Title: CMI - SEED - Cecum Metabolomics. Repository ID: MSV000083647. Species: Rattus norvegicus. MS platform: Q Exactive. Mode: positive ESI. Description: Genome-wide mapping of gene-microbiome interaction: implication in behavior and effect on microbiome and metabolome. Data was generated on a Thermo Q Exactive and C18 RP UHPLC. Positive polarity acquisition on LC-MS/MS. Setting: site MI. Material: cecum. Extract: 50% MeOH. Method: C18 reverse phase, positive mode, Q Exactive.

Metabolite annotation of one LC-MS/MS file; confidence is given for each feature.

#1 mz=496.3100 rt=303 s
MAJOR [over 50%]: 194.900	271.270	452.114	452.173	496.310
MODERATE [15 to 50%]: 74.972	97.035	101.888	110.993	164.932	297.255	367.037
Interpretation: Not annotated.

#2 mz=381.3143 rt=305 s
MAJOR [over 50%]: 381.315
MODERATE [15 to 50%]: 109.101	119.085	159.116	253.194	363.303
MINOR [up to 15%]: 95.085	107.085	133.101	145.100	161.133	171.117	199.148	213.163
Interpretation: The ion is C27H41O+. Class: Steroids and steroid derivatives. Confidence 1.00.
Structure candidates for C27H44O3 [M+H-2H2O]+, most likely first: Secalciferol, C=C1CCC(O)CC1=CC=C1CCCC2(C)C1CCC2C(C)CCC(O)C(C)(C)O 0.35 | C=C1CCC(O)CC1=CC=C1CCCC2(C)C1CCC2C(C)CCCC(C)(O)CO 0.05 | none of these 0.60
Annotated peaks: 381.315 precursor | 363.303 C27H39+ loss of H2O | 213.163 C16H21+ | 199.148 C15H19+ | 171.117 C13H15+ | 161.133 C12H17+ | 159.116 C12H15+ | 145.100 C11H13+ | 133.101 C10H13+ | 119.085 C9H11+ | 109.101 C8H13+ | 107.085 C8H11+ | 95.085 C7H11+

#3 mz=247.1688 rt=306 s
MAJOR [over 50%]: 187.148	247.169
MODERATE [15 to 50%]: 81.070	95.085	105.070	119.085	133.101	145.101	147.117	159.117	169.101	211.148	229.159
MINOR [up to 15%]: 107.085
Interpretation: The ion is C16H23O2+. Confidence 1.00.
Annotated peaks: 247.169 precursor | 229.159 C16H21O+ loss of H2O | 211.148 C16H19+ loss of 2 H2O | 187.148 C14H19+ loss of C2H4O2 | 169.101 C13H13+ loss of C3H10O2 | 159.117 C12H15+ loss of C4H8O2 | 147.117 C11H15+ | 145.101 C11H13+ | 133.101 C10H13+ | 119.085 C9H11+ | 107.085 C8H11+ | 105.070 C8H9+ | 95.085 C7H11+ | 81.070 C6H9+

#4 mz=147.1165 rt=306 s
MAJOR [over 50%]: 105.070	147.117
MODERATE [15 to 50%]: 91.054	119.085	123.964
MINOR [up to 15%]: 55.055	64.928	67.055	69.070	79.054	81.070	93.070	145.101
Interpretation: The ion is C11H15+. Confidence 1.00.
Annotated peaks: 147.117 precursor | 119.085 C9H11+ loss of C2H4 | 105.070 C8H9+ loss of C3H6 | 93.070 C7H9+ loss of C4H6 | 91.054 C7H7+ loss of C4H8 | 81.070 C6H9+ loss of C5H6 | 79.054 C6H7+ loss of C5H8 | 69.070 C5H9+ loss of C6H6 | 67.055 C5H7+ loss of C6H8 | 55.055 C4H7+ loss of C7H8

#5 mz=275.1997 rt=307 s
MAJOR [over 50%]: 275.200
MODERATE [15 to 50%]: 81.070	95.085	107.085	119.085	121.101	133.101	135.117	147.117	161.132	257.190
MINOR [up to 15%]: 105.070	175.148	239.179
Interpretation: The ion is C18H27O2+. Confidence 1.00.
Annotated peaks: 275.200 precursor | 257.190 C18H25O+ loss of H2O | 239.179 C18H23+ loss of 2 H2O | 175.148 C13H19+ | 161.132 C12H17+ | 147.117 C11H15+ | 135.117 C10H15+ | 133.101 C10H13+ | 121.101 C9H13+ | 119.085 C9H11+ | 107.085 C8H11+ | 105.070 C8H9+ | 95.085 C7H11+ | 81.070 C6H9+

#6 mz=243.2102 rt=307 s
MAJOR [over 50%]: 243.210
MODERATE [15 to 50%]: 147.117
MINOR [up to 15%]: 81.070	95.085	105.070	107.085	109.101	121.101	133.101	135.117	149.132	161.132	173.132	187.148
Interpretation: The ion is C18H27+. Confidence 1.00.
Annotated peaks: 243.210 precursor | 187.148 C14H19+ loss of C4H8 | 173.132 C13H17+ loss of C5H10 | 161.132 C12H17+ loss of C6H10 | 149.132 C11H17+ loss of C7H10 | 147.117 C11H15+ loss of C7H12 | 135.117 C10H15+ | 133.101 C10H13+ | 121.101 C9H13+ | 109.101 C8H13+ | 107.085 C8H11+ | 105.070 C8H9+ | 95.085 C7H11+ | 81.070 C6H9+

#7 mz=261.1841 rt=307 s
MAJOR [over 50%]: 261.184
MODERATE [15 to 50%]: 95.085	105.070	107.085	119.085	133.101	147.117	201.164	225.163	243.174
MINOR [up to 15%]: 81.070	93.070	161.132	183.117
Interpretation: The ion is C17H25O2+. Confidence 1.00.
Annotated peaks: 261.184 precursor | 243.174 C17H23O+ loss of H2O | 225.163 C17H21+ loss of 2 H2O | 201.164 C15H21+ loss of C2H4O2 | 183.117 C14H15+ loss of C3H10O2 | 161.132 C12H17+ | 147.117 C11H15+ | 133.101 C10H13+ | 119.085 C9H11+ | 107.085 C8H11+ | 105.070 C8H9+ | 95.085 C7H11+ | 93.070 C7H9+ | 81.070 C6H9+

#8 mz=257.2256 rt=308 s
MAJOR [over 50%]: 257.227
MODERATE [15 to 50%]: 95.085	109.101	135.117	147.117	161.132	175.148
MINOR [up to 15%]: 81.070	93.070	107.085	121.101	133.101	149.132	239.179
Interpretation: The ion is C19H29+. Class: Steroids and steroid derivatives. Confidence 1.00.
Structure candidates, most likely first: Androstane-3,17-diol, CC12CCC3C(CCC4CC(O)CCC43C)C1CCC2O as [M+H-2H2O]+ 0.17 | CC12CCCC1C1CC=C3CC(O)CCC3(C)C1CC2 as [M+H-H2O]+ 0.09 | CC12CCCC=C1CCC1C2CCC2(C)C(O)CCC12 as [M+H-H2O]+ 0.09 | none of these 0.65
Annotated peaks: 257.227 precursor | 175.148 C13H19+ loss of C6H10 | 161.132 C12H17+ loss of C7H12 | 149.132 C11H17+ | 147.117 C11H15+ | 135.117 C10H15+ | 133.101 C10H13+ | 121.101 C9H13+ | 109.101 C8H13+ | 107.085 C8H11+ | 95.085 C7H11+ | 93.070 C7H9+ | 81.070 C6H9+

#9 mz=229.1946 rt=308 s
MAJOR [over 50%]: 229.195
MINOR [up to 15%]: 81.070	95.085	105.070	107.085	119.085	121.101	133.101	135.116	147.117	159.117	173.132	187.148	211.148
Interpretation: The ion is C17H25+. Confidence 0.99.
Annotated peaks: 229.195 precursor | 187.148 C14H19+ loss of C3H6 | 173.132 C13H17+ loss of C4H8 | 159.117 C12H15+ loss of C5H10 | 147.117 C11H15+ loss of C6H10 | 135.116 C10H15+ loss of C7H10 | 133.101 C10H13+ loss of C7H12 | 121.101 C9H13+ | 119.085 C9H11+ | 107.085 C8H11+ | 105.070 C8H9+ | 95.085 C7H11+ | 81.070 C6H9+

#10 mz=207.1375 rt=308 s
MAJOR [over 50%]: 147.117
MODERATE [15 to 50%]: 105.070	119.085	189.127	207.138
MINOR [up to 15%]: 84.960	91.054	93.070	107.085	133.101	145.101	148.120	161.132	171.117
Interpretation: The ion is C13H19O2+. Confidence 1.00.
Annotated peaks: 207.138 precursor | 189.127 C13H17O+ loss of H2O | 171.117 C13H15+ loss of 2 H2O | 161.132 C12H17+ loss of CH2O2 | 147.117 C11H15+ loss of C2H4O2 | 145.101 C11H13+ loss of C2H6O2 | 133.101 C10H13+ loss of C3H6O2 | 119.085 C9H11+ loss of C4H8O2 | 107.085 C8H11+ | 105.070 C8H9+ | 93.070 C7H9+ | 91.054 C7H7+

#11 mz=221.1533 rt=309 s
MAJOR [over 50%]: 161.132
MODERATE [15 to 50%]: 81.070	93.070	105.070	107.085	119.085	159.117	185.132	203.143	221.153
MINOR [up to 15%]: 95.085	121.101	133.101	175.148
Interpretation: The ion is C14H21O2+. Confidence 1.00.
Annotated peaks: 221.153 precursor | 203.143 C14H19O+ loss of H2O | 185.132 C14H17+ loss of 2 H2O | 175.148 C13H19+ loss of CH2O2 | 161.132 C12H17+ loss of C2H4O2 | 159.117 C12H15+ loss of C2H6O2 | 133.101 C10H13+ loss of C4H8O2 | 121.101 C9H13+ | 119.085 C9H11+ | 107.085 C8H11+ | 105.070 C8H9+ | 95.085 C7H11+ | 93.070 C7H9+ | 81.070 C6H9+

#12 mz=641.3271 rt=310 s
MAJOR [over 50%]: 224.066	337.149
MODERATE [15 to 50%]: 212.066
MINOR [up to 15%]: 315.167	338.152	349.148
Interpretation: Not annotated.

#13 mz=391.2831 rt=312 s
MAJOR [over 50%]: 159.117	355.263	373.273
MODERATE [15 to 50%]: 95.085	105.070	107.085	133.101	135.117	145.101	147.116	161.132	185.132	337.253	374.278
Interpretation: The ion is C24H39O4+. Class: Steroids and steroid derivatives. Confidence 1.00.
Annotated peaks: 373.273 C24H37O3+ loss of H2O | 355.263 C24H35O2+ loss of 2 H2O | 337.253 C24H33O+ loss of 3 H2O | 185.132 C14H17+ | 161.132 C12H17+ | 159.117 C12H15+ | 147.116 C11H15+ | 145.101 C11H13+ | 135.117 C10H15+ | 133.101 C10H13+ | 107.085 C8H11+ | 105.070 C8H9+ | 95.085 C7H11+

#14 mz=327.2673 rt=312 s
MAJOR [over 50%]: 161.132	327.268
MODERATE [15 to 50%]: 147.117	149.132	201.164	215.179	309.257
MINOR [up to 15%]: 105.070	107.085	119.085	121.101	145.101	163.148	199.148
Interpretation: The ion is C23H35O+. Class: Steroids and steroid derivatives. Confidence 1.00.
Structure candidates for C23H34O [M+H]+, most likely first: C=C1C=CCC23CCC4C(CCC5CC(O)CCC54C)C2CCC13 0.07 | C#CC(C)C1CCC2C3CC=C4CC(O)CCC4(C)C3CCC12C 0.06 | CC1CC(O)CC2CCC3=C4CCC5CCCCC5C4=CCC3C12 0.03 | none of these 0.84
Annotated peaks: 327.268 precursor | 309.257 C23H33+ loss of H2O | 215.179 C16H23+ | 201.164 C15H21+ | 199.148 C15H19+ | 163.148 C12H19+ | 161.132 C12H17+ | 149.132 C11H17+ | 147.117 C11H15+ | 145.101 C11H13+ | 121.101 C9H13+ | 119.085 C9H11+ | 107.085 C8H11+ | 105.070 C8H9+

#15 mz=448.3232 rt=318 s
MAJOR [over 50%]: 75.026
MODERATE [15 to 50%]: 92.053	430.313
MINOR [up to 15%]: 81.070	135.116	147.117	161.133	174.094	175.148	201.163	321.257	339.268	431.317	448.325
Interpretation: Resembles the [M+H-H2O]+ spectrum of Met-CDCA (CSCCC(NC(=O)CCC(C)C1CCC2C3C(O)CC4CC(O)CCC4(C)C3CCC12C)C(=O)O, m/z 506.3299); the precursor differs by -C2H2O2. That gives C27H46NO2S+. The scaffold is a hypothesis.
Annotated peaks: 448.325 precursor | 430.313 C27H44NOS+ loss of H2O | 339.268 C24H35O+ | 321.257 C24H33+ | 201.163 C15H21+ | 175.148 C13H19+ | 174.094 C8H16NOS+ | 161.133 C12H17+ | 147.117 C11H15+ | 135.116 C10H15+ | 92.053 C3H10NS+ | 81.070 C6H9+ | 75.026 C3H7S+

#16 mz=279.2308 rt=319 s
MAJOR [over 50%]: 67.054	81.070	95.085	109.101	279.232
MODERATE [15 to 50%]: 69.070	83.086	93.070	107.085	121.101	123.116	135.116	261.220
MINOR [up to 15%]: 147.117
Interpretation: The ion is C18H31O2+. Class: Fatty Acyls. Confidence 1.00.
Annotated peaks: 279.232 precursor | 261.220 C18H29O+ loss of H2O | 147.117 C11H15+ | 135.116 C10H15+ | 123.116 C9H15+ | 121.101 C9H13+ | 109.101 C8H13+ | 107.085 C8H11+ | 95.085 C7H11+ | 93.070 C7H9+ | 83.086 C6H11+ | 81.070 C6H9+ | 69.070 C5H9+ | 67.054 C5H7+

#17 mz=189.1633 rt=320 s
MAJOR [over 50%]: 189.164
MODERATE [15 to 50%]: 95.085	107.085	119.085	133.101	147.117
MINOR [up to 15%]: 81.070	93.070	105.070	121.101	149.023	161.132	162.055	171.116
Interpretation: The ion is C14H21+. Confidence 1.00.
Annotated peaks: 189.164 precursor | 161.132 C12H17+ loss of C2H4 | 147.117 C11H15+ loss of C3H6 | 133.101 C10H13+ loss of C4H8 | 121.101 C9H13+ loss of C5H8 | 119.085 C9H11+ loss of C5H10 | 107.085 C8H11+ loss of C6H10 | 105.070 C8H9+ loss of C6H12 | 95.085 C7H11+ loss of C7H10 | 93.070 C7H9+ loss of C7H12 | 81.070 C6H9+

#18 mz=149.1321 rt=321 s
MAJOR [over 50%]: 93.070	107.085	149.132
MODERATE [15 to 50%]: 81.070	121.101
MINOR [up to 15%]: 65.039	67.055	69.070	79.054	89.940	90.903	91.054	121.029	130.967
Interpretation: The ion is C11H17+. Confidence 1.00.
Annotated peaks: 149.132 precursor | 121.101 C9H13+ loss of C2H4 | 107.085 C8H11+ loss of C3H6 | 93.070 C7H9+ loss of C4H8 | 91.054 C7H7+ loss of C4H10 | 81.070 C6H9+ loss of C5H8 | 79.054 C6H7+ loss of C5H10 | 69.070 C5H9+ loss of C6H8 | 67.055 C5H7+ loss of C6H10 | 65.039 C5H5+ loss of C6H12

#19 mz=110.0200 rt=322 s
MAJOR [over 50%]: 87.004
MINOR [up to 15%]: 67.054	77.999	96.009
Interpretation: Not annotated.

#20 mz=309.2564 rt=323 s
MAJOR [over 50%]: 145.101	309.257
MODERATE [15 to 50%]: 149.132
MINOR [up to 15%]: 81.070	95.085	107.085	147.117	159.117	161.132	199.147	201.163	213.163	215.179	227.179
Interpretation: The ion is C23H33+. May be an in-source fragment. Confidence 0.97.
Annotated peaks: 309.257 precursor | 227.179 C17H23+ loss of C6H10 | 215.179 C16H23+ loss of C7H10 | 213.163 C16H21+ loss of C7H12 | 201.163 C15H21+ | 199.147 C15H19+ | 161.132 C12H17+ | 159.117 C12H15+ | 149.132 C11H17+ | 147.117 C11H15+ | 145.101 C11H13+ | 107.085 C8H11+ | 95.085 C7H11+ | 81.070 C6H9+

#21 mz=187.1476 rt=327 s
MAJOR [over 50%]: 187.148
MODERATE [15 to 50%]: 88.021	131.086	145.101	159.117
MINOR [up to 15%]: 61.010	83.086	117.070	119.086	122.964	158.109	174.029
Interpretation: The ion is C14H19+. Confidence 1.00.
Annotated peaks: 187.148 precursor | 159.117 C12H15+ loss of C2H4 | 158.109 C12H14+• | 145.101 C11H13+ loss of C3H6 | 131.086 C10H11+ loss of C4H8 | 119.086 C9H11+ loss of C5H8 | 117.070 C9H9+ loss of C5H10 | 83.086 C6H11+

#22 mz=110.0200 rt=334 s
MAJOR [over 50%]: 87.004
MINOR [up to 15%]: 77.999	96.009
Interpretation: Unknown.

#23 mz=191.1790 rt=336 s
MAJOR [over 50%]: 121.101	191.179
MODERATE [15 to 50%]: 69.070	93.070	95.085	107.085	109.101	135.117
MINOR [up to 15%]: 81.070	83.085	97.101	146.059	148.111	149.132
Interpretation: The ion is C14H23+. Confidence 1.00.
Annotated peaks: 191.179 precursor | 149.132 C11H17+ loss of C3H6 | 135.117 C10H15+ loss of C4H8 | 121.101 C9H13+ loss of C5H10 | 109.101 C8H13+ loss of C6H10 | 107.085 C8H11+ loss of C6H12 | 97.101 C7H13+ loss of C7H10 | 95.085 C7H11+ loss of C7H12 | 93.070 C7H9+ loss of C7H14 | 83.085 C6H11+ | 81.070 C6H9+ | 69.070 C5H9+

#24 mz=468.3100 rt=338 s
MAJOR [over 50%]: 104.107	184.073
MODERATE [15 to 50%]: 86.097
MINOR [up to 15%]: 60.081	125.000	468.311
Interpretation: Lipid: LPC 14:0 (C22H46NO7P, [M+H]+). The spectrum gives chain length, not branching or attachment site.
Annotated peaks: 468.311 precursor | 184.073 C5H15NO4P+ | 125.000 C2H6O4P+ | 104.107 C5H14NO+ | 86.097 C5H12N+ | 60.081 C3H10N+

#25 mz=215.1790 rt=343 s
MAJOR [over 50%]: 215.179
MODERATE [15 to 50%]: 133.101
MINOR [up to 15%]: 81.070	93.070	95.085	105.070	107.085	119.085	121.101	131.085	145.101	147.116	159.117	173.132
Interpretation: The ion is C16H23+. Confidence 1.00.
Annotated peaks: 215.179 precursor | 173.132 C13H17+ loss of C3H6 | 159.117 C12H15+ loss of C4H8 | 147.116 C11H15+ loss of C5H8 | 145.101 C11H13+ loss of C5H10 | 133.101 C10H13+ loss of C6H10 | 131.085 C10H11+ loss of C6H12 | 121.101 C9H13+ loss of C7H10 | 119.085 C9H11+ loss of C7H12 | 107.085 C8H11+ | 105.070 C8H9+ | 95.085 C7H11+ | 93.070 C7H9+ | 81.070 C6H9+

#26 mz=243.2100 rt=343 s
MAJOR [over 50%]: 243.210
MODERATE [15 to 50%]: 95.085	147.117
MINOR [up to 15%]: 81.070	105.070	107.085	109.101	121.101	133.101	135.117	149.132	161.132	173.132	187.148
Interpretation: The ion is C18H27+. Confidence 1.00.
Annotated peaks: 243.210 precursor | 187.148 C14H19+ loss of C4H8 | 173.132 C13H17+ loss of C5H10 | 161.132 C12H17+ loss of C6H10 | 149.132 C11H17+ loss of C7H10 | 147.117 C11H15+ loss of C7H12 | 135.117 C10H15+ | 133.101 C10H13+ | 121.101 C9H13+ | 109.101 C8H13+ | 107.085 C8H11+ | 105.070 C8H9+ | 95.085 C7H11+ | 81.070 C6H9+

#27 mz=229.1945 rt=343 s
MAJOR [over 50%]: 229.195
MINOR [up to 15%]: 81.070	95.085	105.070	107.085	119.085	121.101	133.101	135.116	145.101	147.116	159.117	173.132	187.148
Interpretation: The ion is C17H25+. Confidence 0.99.
Annotated peaks: 229.195 precursor | 187.148 C14H19+ loss of C3H6 | 173.132 C13H17+ loss of C4H8 | 159.117 C12H15+ loss of C5H10 | 147.116 C11H15+ loss of C6H10 | 145.101 C11H13+ loss of C6H12 | 135.116 C10H15+ loss of C7H10 | 133.101 C10H13+ loss of C7H12 | 121.101 C9H13+ | 119.085 C9H11+ | 107.085 C8H11+ | 105.070 C8H9+ | 95.085 C7H11+ | 81.070 C6H9+

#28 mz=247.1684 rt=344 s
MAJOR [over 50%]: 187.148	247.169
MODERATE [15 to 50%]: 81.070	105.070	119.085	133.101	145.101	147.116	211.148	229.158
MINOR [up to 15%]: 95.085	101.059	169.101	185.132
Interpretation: The ion is C16H23O2+. Confidence 1.00.
Annotated peaks: 247.169 precursor | 229.158 C16H21O+ loss of H2O | 211.148 C16H19+ loss of 2 H2O | 187.148 C14H19+ loss of C2H4O2 | 185.132 C14H17+ loss of C2H6O2 | 169.101 C13H13+ loss of C3H10O2 | 147.116 C11H15+ | 145.101 C11H13+ | 133.101 C10H13+ | 119.085 C9H11+ | 105.070 C8H9+ | 101.059 C5H9O2+ | 95.085 C7H11+ | 81.070 C6H9+

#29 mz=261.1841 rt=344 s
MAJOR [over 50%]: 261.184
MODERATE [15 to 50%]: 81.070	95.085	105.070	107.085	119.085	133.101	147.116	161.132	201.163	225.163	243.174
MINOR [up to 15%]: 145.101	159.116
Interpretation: The ion is C17H25O2+. Confidence 1.00.
Annotated peaks: 261.184 precursor | 243.174 C17H23O+ loss of H2O | 225.163 C17H21+ loss of 2 H2O | 201.163 C15H21+ loss of C2H4O2 | 161.132 C12H17+ | 159.116 C12H15+ | 147.116 C11H15+ | 145.101 C11H13+ | 133.101 C10H13+ | 119.085 C9H11+ | 107.085 C8H11+ | 105.070 C8H9+ | 95.085 C7H11+ | 81.070 C6H9+

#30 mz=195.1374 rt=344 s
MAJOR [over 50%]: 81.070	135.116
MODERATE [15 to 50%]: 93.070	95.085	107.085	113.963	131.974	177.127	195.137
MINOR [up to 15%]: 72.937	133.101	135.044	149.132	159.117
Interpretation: Likely formula C12H18O2 ([M+H]+, ion C12H19O2+). Class: Lactones. Confidence 0.96.
Annotated peaks: 195.137 precursor | 177.127 C12H17O+ loss of H2O | 159.117 C12H15+ loss of 2 H2O | 149.132 C11H17+ loss of CH2O2 | 135.116 C10H15+ loss of C2H4O2 | 133.101 C10H13+ loss of C2H6O2 | 107.085 C8H11+ loss of C4H8O2 | 95.085 C7H11+ | 93.070 C7H9+ | 81.070 C6H9+
